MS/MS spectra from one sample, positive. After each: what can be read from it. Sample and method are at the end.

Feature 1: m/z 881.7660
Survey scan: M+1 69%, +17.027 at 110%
# High (over 33%)
881.759 [C55H102NaO6+ precursor]
# Mid (8 to 33%)
599.504 [C37H68NaO4+]
# Low (up to 8%)
97.970,577.521 [C35H70NaO4+],579.534,580.538,603.537 [C37H72NaO4+],607.563,608.571,625.519 [C39H70NaO4+]
Call: Likely formula C55H102O6 ([M+Na]+, ion C55H102NaO6+). Class: Glycerolipids. Confidence 0.93. Elutes at 17.2 min. Energy setting: 25.

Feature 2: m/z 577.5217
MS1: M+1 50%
# High (over 33%)
577.521 [C37H69O4+ precursor]
# Mid (8 to 33%)
81.071 [C6H9+],83.086 [C6H11+],95.086 [C7H11+],97.102 [C7H13+],109.102 [C8H13+]
# Low (up to 8%)
85.102 [C6H13+],135.118 [C10H15+],239.238,265.253
Call: Ion formula C37H69O4+; adduct and structure open. Class: Glycerolipids. Confidence 1.00. Elutes at 17.2 min. Energy setting: 25.

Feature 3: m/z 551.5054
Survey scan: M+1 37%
# High (over 33%)
551.505 [C35H67O4+ precursor]
# Mid (8 to 33%)
81.071 [C6H9+],83.086 [C6H11+],85.102 [C6H13+],95.086 [C7H11+],109.102 [C8H13+],239.238 [C16H31O+]
# Low (up to 8%)
97.102 [C7H13+],123.118 [C9H15+],137.133 [C10H17+]
Call: Ion formula C35H67O4+; adduct and structure open. Class: Glycerolipids. Confidence 1.00. Elutes at 17.3 min. Energy setting: 25.

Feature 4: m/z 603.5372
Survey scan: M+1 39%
# High (over 33%)
603.537 [C39H71O4+ precursor]
# Mid (8 to 33%)
81.071 [C6H9+],83.086 [C6H11+],95.086 [C7H11+],97.102 [C7H13+],109.102 [C8H13+],121.102,135.118 [C10H15+],265.254
# Low (up to 8%)
247.243
Call: Likely formula C39H72O5 ([M+H-H2O]+, ion C39H71O4+). Class: Glycerolipids. Confidence 0.94. Elutes at 17.2 min. Energy setting: 25.

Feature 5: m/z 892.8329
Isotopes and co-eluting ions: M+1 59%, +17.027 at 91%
# High (over 33%)
577.521,591.537 [C38H71O4+],593.552,605.553 [C39H73O4+],619.568
# Mid (8 to 33%)
81.071 [C6H9+],95.086 [C7H11+],97.102 [C7H13+],109.102 [C8H13+],565.521
Call: [M+NH4]+ of TG 53:1, C56H106O6 (rule-based lipid annotation). Elutes at 17.4 min. Energy setting: 25.

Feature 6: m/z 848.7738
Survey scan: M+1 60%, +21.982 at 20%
# High (over 33%)
549.490 [C35H65O4+],575.505,577.521
# Mid (8 to 33%)
81.071 [C6H9+],95.086 [C7H11+],109.102 [C8H13+],551.505
# Low (up to 8%)
83.086 [C6H11+],239.238 [C16H31O+],603.537 [C39H71O4+]
Call: Level 3: TG 50:2 | C53H98O6 | [M+NH4]+. Elutes at 17.4 min. Energy setting: 25.

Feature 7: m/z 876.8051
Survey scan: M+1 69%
# High (over 33%)
577.521,603.537
# Mid (8 to 33%)
95.086 [C7H11+],265.253
# Low (up to 8%)
81.071 [C6H9+],83.086 [C6H11+],97.102 [C7H13+],109.102 [C8H13+],121.102,135.117
Call: triacylglycerol; TG 52:2; C55H102O6; [M+NH4]+. Elutes at 17.4 min. Energy setting: 25.

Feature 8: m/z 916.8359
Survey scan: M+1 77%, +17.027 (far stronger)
# High (over 33%)
264.270,265.276,603.537 [C39H71O4+],617.555 [C40H73O4+],619.570 [C40H75O4+]
# Mid (8 to 33%)
81.071 [C6H9+],95.086 [C7H11+],601.524 [C39H69O4+],615.536,629.555 [C41H73O4+]
Call: triacylglycerol; TG 55:3; C58H106O6; [M+NH4]+. Sum composition; the individual chains are not resolved. Elutes at 17.3 min. Energy setting: 25.

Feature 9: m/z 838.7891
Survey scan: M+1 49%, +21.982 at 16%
# High (over 33%)
551.506 [C35H67O4+],565.521
# Mid (8 to 33%)
95.086 [C7H11+],537.490 [C34H65O4+],579.537
# Low (up to 8%)
81.071 [C6H9+],83.086 [C6H11+],85.102 [C6H13+],109.102 [C8H13+],239.238
Call: Level 3: TG 49:0 | C52H100O6 | [M+NH4]+. Elutes at 17.3 min. Energy setting: 25.

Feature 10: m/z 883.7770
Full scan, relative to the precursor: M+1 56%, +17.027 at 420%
# High (over 33%)
883.775 [C55H104NaO6+ precursor]
# Low (up to 8%)
577.521 [C35H70NaO4+],579.535 [C35H72NaO4+],580.535,581.541,599.503,601.518,605.553,609.570,627.535 [C39H72NaO4+]
Call: Likely formula C55H104O6 ([M+Na]+, ion C55H104NaO6+). Class: Glycerolipids. Confidence 0.97. Elutes at 17.5 min. Energy setting: 25.

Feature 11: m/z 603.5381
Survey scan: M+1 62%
# High (over 33%)
603.537 [C39H71O4+ precursor]
# Mid (8 to 33%)
81.071 [C6H9+],83.086 [C6H11+],95.086 [C7H11+],97.102 [C7H13+],109.102 [C8H13+],121.102,135.117 [C10H15+],265.254
# Low (up to 8%)
149.133 [C11H17+]
Call: Likely formula C39H72O5 ([M+H-H2O]+, ion C39H71O4+). Class: Glycerolipids. Confidence 0.94. Elutes at 17.4 min. Energy setting: 25.

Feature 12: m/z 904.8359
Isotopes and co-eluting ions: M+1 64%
# High (over 33%)
575.505,603.537,605.553 [C39H73O4+],607.569 [C39H75O4+],631.570 [C41H75O4+]
# Mid (8 to 33%)
81.071 [C6H9+],83.087 [C6H11+],95.086 [C7H11+],109.102 [C8H13+],577.521
Call: triacylglycerol; TG 54:2; C57H106O6; [M+NH4]+. Elutes at 17.4 min. Energy setting: 25.

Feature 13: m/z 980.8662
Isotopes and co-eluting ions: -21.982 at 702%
# High (over 33%)
633.585 [C41H77O4+]
# Mid (8 to 33%)
81.071 [C6H9+],95.086 [C7H11+],109.102 [C8H13+],313.253,651.538 [C43H71O4+],681.585 [C45H77O4+]
# Low (up to 8%)
83.086 [C6H11+],97.102 [C7H13+],295.243
Call: Ion formula probably C63H114NO6+. Elutes at 17.4 min. Energy setting: 25.

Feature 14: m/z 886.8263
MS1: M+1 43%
# High (over 33%)
85.102 [C6H13+],537.527 [C35H69O3+],563.543 [C37H71O3+],587.543 [C39H71O3+],589.559 [C39H73O3+],591.573,599.506
# Mid (8 to 33%)
83.086 [C6H11+],95.086 [C7H11+],613.560 [C41H73O3+]
Call: Likely formula C57H104O5 ([M+NH4]+, ion C57H108NO5+). Class: Glycerolipids. Confidence 0.92. Elutes at 17.3 min. Energy setting: 25.

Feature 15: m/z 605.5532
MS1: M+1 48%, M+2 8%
# High (over 33%)
605.553 [C39H73O4+ precursor]
# Mid (8 to 33%)
81.071 [C6H9+],83.086 [C6H11+],95.086 [C7H11+],97.102 [C7H13+],109.102 [C8H13+]
# Low (up to 8%)
85.102 [C6H13+],121.102,123.118 [C9H15+],265.254 [C18H33O+]
Call: Ion formula C39H73O4+; adduct and structure open. Class: Glycerolipids. Confidence 1.00. May be an in-source fragment of scan 12. Elutes at 17.3 min. Energy setting: 25.

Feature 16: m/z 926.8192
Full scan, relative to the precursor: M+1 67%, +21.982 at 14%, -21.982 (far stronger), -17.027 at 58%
# High (over 33%)
88.113 [C5H14N+],95.086 [C7H11+],577.519 [C35H70NaO4+],603.536 [C37H72NaO4+],605.553 [C37H74NaO4+],627.537 [C39H72NaO4+],653.551 [C41H74NaO4+]
# Mid (8 to 33%)
81.071 [C6H9+],629.554,926.814 [C57H109NNaO6+ precursor]
Call: Ion formula C57H109NNaO6+; adduct and structure open. Another ion of the same compound would help confirm this. Confidence 0.93. Elutes at 17.4 min. Energy setting: 25.

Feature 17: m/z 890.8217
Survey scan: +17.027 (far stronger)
# High (over 33%)
591.537 [C38H71O4+],603.537
# Mid (8 to 33%)
81.071 [C6H9+],83.086 [C6H11+],95.086 [C7H11+],265.251,577.522 [C37H69O4+],617.553 [C40H73O4+]
# Low (up to 8%)
97.102 [C7H13+],109.102 [C8H13+]
Call: Lipid: TG 53:2 (C56H104O6, [M+NH4]+). Elutes at 17.4 min. Energy setting: 25.

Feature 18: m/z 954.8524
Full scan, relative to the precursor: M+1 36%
# High (over 33%)
633.584 [C41H77O4+]
# Mid (8 to 33%)
81.071 [C6H9+],95.086 [C7H11+],203.180 [C15H23+],269.227,287.238 [C20H31O+],339.290,369.339 [C23H45O3+],625.518,655.570 [C43H75O4+]
Call: Level 3: TG 58:5 | C61H108O6 | [M+NH4]+. Elutes at 17.3 min. Energy setting: 25.

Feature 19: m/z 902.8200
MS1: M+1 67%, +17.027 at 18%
# High (over 33%)
603.537 [C39H71O4+]
# Mid (8 to 33%)
95.086 [C7H11+],265.254 [C18H33O+],577.522 [C37H69O4+],601.523 [C39H69O4+],605.553 [C39H73O4+],629.554 [C41H73O4+]
# Low (up to 8%)
81.071 [C6H9+],109.102 [C8H13+],579.537 [C37H71O4+]
Call: [M+NH4]+ of TG 54:3, C57H104O6 (rule-based lipid annotation). Elutes at 17.2 min. Energy setting: 25.

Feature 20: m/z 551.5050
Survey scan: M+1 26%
# High (over 33%)
551.505 [C35H67O4+ precursor]
# Mid (8 to 33%)
81.071 [C6H9+],83.086 [C6H11+],85.102 [C6H13+],95.086 [C7H11+],109.102 [C8H13+],239.238 [C16H31O+]
# Low (up to 8%)
97.102 [C7H13+],123.118 [C9H15+],137.133 [C10H17+]
Call: Ion formula C35H67O4+; adduct and structure open. Class: Glycerolipids. Confidence 1.00. Elutes at 17.4 min. Energy setting: 25.

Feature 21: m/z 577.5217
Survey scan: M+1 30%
# High (over 33%)
577.521 [C37H69O4+ precursor]
# Mid (8 to 33%)
81.071 [C6H9+],83.087 [C6H11+],95.086 [C7H11+],97.102 [C7H13+],109.102 [C8H13+],265.254
# Low (up to 8%)
85.102 [C6H13+],135.118 [C10H15+],239.238 [C16H31O+]
Call: Ion formula C37H69O4+; adduct and structure open. Class: Glycerolipids. Confidence 1.00. Elutes at 17.4 min. Energy setting: 25.

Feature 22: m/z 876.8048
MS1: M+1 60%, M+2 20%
# High (over 33%)
577.521,603.537 [C39H71O4+]
# Mid (8 to 33%)
81.071 [C6H9+],83.086 [C6H11+],95.086 [C7H11+],97.102 [C7H13+],109.102 [C8H13+],265.253,575.506,579.537
Call: Lipid: TG 52:2 (C55H102O6, [M+NH4]+). Elutes at 17.1 min. Energy setting: 25.

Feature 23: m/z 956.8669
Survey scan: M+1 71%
# High (over 33%)
601.522 [C39H69O4+],629.554 [C41H73O4+],657.585 [C43H77O4+],659.600 [C43H79O4+]
# Mid (8 to 33%)
81.071 [C6H9+],83.086 [C6H11+],95.086 [C7H11+],109.102 [C8H13+],603.538 [C39H71O4+],631.570 [C41H75O4+]
Call: triacylglycerol; TG 58:4; C61H110O6; [M+NH4]+. Elutes at 17.3 min. Energy setting: 25.

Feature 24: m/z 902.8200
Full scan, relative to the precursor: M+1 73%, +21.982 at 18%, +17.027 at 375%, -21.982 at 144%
# High (over 33%)
603.537
# Mid (8 to 33%)
265.253,605.552
# Low (up to 8%)
81.071 [C6H9+],95.086 [C7H11+],109.102 [C8H13+],121.102,135.117 [C10H15+],601.521,629.554 [C41H73O4+]
Call: triacylglycerol; TG 54:3; C57H104O6; [M+NH4]+. Elutes at 17.5 min. Energy setting: 25.

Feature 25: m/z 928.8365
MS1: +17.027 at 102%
# High (over 33%)
601.522 [C39H69O4+],629.553,631.569 [C41H75O4+]
# Mid (8 to 33%)
81.071 [C6H9+],95.086 [C7H11+],264.270,577.521,603.537 [C39H71O4+],605.552,627.538 [C41H71O4+]
Call: Level 3: TG 56:4 | C59H106O6 | [M+NH4]+. Elutes at 17.4 min. Energy setting: 25.

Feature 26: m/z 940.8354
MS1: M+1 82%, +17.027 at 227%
# High (over 33%)
619.569 [C40H75O4+]
# Mid (8 to 33%)
81.071 [C6H9+],95.086 [C7H11+],203.180 [C15H23+],269.228 [C20H29+],287.238,339.290,355.322,625.521,641.554 [C42H73O4+]
Call: triacylglycerol; TG 57:5; C60H106O6; [M+NH4]+. Elutes at 17.2 min. Energy setting: 25.

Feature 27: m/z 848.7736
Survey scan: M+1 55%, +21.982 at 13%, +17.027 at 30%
# High (over 33%)
549.490,575.505,577.521
# Mid (8 to 33%)
551.505
# Low (up to 8%)
81.071 [C6H9+],83.086,95.086 [C7H11+],109.102 [C8H13+],239.238 [C16H31O+],603.537 [C39H71O4+]
Call: triacylglycerol; TG 50:2; C53H98O6; [M+NH4]+. Elutes at 17.3 min. Energy setting: 25.

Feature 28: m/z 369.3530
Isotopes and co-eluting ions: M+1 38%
# High (over 33%)
369.353 [C27H45+ precursor]
# Mid (8 to 33%)
81.071 [C6H9+],95.087 [C7H11+],109.102 [C8H13+],135.118 [C10H15+],147.118 [C11H15+],149.133 [C11H17+],161.133 [C12H17+],175.149 [C13H19+],189.165 [C14H21+]
Call: Ion formula C27H45+; adduct and structure open. Class: Steroids and steroid derivatives. Confidence 1.00. Elutes at 17.4 min. Energy setting: 25.

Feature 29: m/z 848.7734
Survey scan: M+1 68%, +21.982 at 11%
# High (over 33%)
549.490 [C35H65O4+],575.505,577.521
# Mid (8 to 33%)
81.071 [C6H9+],95.086 [C7H11+],551.505
# Low (up to 8%)
83.086 [C6H11+],109.102 [C8H13+],123.118 [C9H15+],239.238
Call: Level 3: TG 50:2 | C53H98O6 | [M+NH4]+. Elutes at 17.2 min. Energy setting: 25.

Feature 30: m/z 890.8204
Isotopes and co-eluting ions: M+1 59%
# High (over 33%)
591.537 [C38H71O4+],603.537 [C39H71O4+]
# Mid (8 to 33%)
95.086 [C7H11+],265.254
# Low (up to 8%)
81.071 [C6H9+],83.086 [C6H11+],97.102 [C7H13+],109.102 [C8H13+],577.522 [C37H69O4+],617.553
Call: [M+NH4]+ of TG 53:2, C56H104O6 (rule-based lipid annotation). Elutes at 17.2 min. Energy setting: 25.

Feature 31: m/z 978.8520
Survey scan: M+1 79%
# High (over 33%)
633.584 [C41H77O4+]
# Mid (8 to 33%)
81.071 [C6H9+],95.086 [C7H11+],109.102 [C8H13+],311.238,649.521,679.569 [C45H75O4+]
# Low (up to 8%)
83.087 [C6H11+],97.102 [C7H13+],121.102
Call: [M+NH4]+ of TG 60:7, C63H108O6 (rule-based lipid annotation). Sum composition; the individual chains are not resolved. Elutes at 17.2 min. Energy setting: 25.

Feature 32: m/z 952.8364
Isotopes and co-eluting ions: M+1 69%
# High (over 33%)
607.569 [C39H75O4+]
# Mid (8 to 33%)
81.071 [C6H9+],85.102 [C6H13+],95.086 [C7H11+],109.102 [C8H13+],293.227,311.238,623.507 [C41H67O4+],651.538 [C43H71O4+],679.570 [C45H75O4+]
Call: Lipid: TG 58:6 (C61H106O6, [M+NH4]+). Sum composition; the individual chains are not resolved. Elutes at 17.2 min. Energy setting: 25.

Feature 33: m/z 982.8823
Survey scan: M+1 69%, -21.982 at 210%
# High (over 33%)
81.071 [C6H9+],95.086 [C7H11+],122.082,599.506 [C39H67O4+],627.538 [C41H71O4+],655.569 [C43H75O4+],659.600 [C43H79O4+],683.600 [C45H79O4+],685.616 [C45H81O4+]
# Mid (8 to 33%)
631.569 [C41H75O4+]
Call: Ion formula C63H116NO6+; adduct and structure open. Class: Glycerolipids. Confidence 0.93. Elutes at 17.4 min. Energy setting: 25.

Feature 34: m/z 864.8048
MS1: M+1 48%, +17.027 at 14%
# High (over 33%)
565.521,577.521,591.537 [C38H71O4+]
# Mid (8 to 33%)
81.071 [C6H9+],95.086 [C7H11+],97.102 [C7H13+],109.102 [C8H13+],551.505,563.505,579.536
Call: triacylglycerol; TG 51:1; C54H102O6; [M+NH4]+. Elutes at 17.3 min. Energy setting: 25.

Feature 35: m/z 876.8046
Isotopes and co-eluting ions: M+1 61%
# High (over 33%)
577.521,603.537
# Mid (8 to 33%)
95.086 [C7H11+],265.253
# Low (up to 8%)
81.071 [C6H9+],83.086 [C6H11+],97.102 [C7H13+],109.102 [C8H13+],575.506 [C37H67O4+],579.536
Call: triacylglycerol; TG 52:2; C55H102O6; [M+NH4]+. Elutes at 17.3 min. Energy setting: 25.

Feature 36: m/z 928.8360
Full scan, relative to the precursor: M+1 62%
# High (over 33%)
605.553 [C39H73O4+],627.538 [C41H71O4+],629.553
# Mid (8 to 33%)
81.071 [C6H9+],95.086 [C7H11+],121.102,271.243,339.291,341.306,655.568
Call: [M+NH4]+ of TG 56:4, C59H106O6 (rule-based lipid annotation). Elutes at 17.3 min. Energy setting: 25.

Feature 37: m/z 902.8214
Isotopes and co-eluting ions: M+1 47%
# High (over 33%)
603.537 [C39H71O4+]
# Mid (8 to 33%)
95.086 [C7H11+],265.254 [C18H33O+],601.522 [C39H69O4+],605.553
# Low (up to 8%)
81.071 [C6H9+],83.087 [C6H11+],109.102 [C8H13+],121.102,629.553 [C41H73O4+]
Call: triacylglycerol; TG 54:3; C57H104O6; [M+NH4]+. Only the total of carbons and double bonds is known. Elutes at 17.4 min. Energy setting: 25.

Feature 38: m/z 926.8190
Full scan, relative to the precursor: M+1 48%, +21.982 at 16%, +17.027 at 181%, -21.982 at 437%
# High (over 33%)
95.086 [C7H11+],577.521,603.537 [C39H71O4+],605.553,627.537 [C41H71O4+],653.553
# Mid (8 to 33%)
81.071 [C6H9+],109.102 [C8H13+],339.291 [C21H39O3+],629.553
Call: Lipid: TG 56:5 (C59H104O6, [M+NH4]+). Elutes at 17.3 min. Energy setting: 25.

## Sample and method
Mass spectrometer: Thermo Q Exactive Plus Orbitrap
Method: positive mode, reversed phase C18
Run type: pooled QC
This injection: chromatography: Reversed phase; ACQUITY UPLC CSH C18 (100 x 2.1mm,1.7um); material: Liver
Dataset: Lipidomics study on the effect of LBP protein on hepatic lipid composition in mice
